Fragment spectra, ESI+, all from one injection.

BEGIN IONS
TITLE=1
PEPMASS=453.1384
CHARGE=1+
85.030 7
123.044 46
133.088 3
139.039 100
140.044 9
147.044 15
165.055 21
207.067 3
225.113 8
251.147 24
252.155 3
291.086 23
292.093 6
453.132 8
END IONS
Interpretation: Fragments: 225.113 C12H17O4+, 165.055 C9H9O3+, 147.044 C9H7O2+, 139.039 C7H7O3+, 123.044 C7H7O2+. C21H25O11+; most likely C21H24O11 as [M+H]+. No structure assigned. Likely class: Flavonoids. Confidence 0.98. Retention 1.5 min.
Possible structures for C21H24O11 [M+H]+ (probability): 0.50 Catechin 7-O-glucopyranoside, OCC1OC(Oc2cc(O)c3c(c2)OC(c2ccc(O)c(O)c2)C(O)C3)C(O)C(O)C1O; 0.17 Catechin-5-O-glucoside, OCC1OC(Oc2cc(O)cc3c2CC(O)C(c2ccc(O)c(O)c2)O3)C(O)C(O)C1O; 0.07 Catechin 4'-O-glucopyranoside, OCC1OC(Oc2ccc(C3Oc4cc(O)cc(O)c4CC3O)cc2O)C(O)C(O)C1O; 0.05 Catechin 3'-glucoside, OCC1OC(Oc2cc(C3Oc4cc(O)cc(O)c4CC3O)ccc2O)C(O)C(O)C1O; 0.21 not listed

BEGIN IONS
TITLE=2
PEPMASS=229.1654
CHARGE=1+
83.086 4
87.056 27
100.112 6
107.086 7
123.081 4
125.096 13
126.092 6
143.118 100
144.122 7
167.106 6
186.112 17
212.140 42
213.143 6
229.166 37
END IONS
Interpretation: Assigned ions: 212.140 C10H18N3O2+, 143.118 C7H15N2O+, 126.092 C7H12NO+, 107.086 C8H11+, 100.112 C6H14N+, 87.056 C3H7N2O+. C10H21N4O2+; most likely C10H20N4O2 as [M+H]+. No structure assigned. Confidence 0.78. Retention 1.4 min.
Possible structures for C10H20N4O2 [M+H]+ (probability): 0.16 NCCCCCCNC(=O)N1CCNC1=O (in silico); 0.04 O=C1NCCCCCCNC(=O)NCCN1 (in silico); 0.80 not listed

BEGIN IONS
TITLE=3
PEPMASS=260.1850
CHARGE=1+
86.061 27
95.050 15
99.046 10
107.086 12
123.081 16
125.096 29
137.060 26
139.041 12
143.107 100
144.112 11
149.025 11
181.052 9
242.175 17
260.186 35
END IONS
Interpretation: Fragments: 242.175 C13H24NO3+, 143.107 C8H15O2+, 137.060 C8H9O2+, 86.061 C4H8NO+. Composition C13H26NO4+; not identified further. Confidence 0.98. Retention 1.6 min.

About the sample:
Sample origin: Homo sapiens
MS platform: Q Exactive
Preparation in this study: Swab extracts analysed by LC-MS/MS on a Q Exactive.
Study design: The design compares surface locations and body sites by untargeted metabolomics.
Area: right
Material: skin swab
Data set: MS Human habitat Group 3
Keywords: Human Habitats, Environmental Chemistry, GNPS, MS 2016
